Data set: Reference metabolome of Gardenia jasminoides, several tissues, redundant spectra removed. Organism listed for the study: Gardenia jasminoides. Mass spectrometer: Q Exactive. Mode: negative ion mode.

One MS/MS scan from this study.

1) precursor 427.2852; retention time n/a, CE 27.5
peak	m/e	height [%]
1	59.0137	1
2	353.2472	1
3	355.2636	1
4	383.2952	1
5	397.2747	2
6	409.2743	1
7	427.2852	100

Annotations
1 (427.2852): The ion is C27H39O4-.
Fragment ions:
427.2852 precursor
397.2747 C26H37O3- (loss of CH2O)
59.0137 C2H3O2-
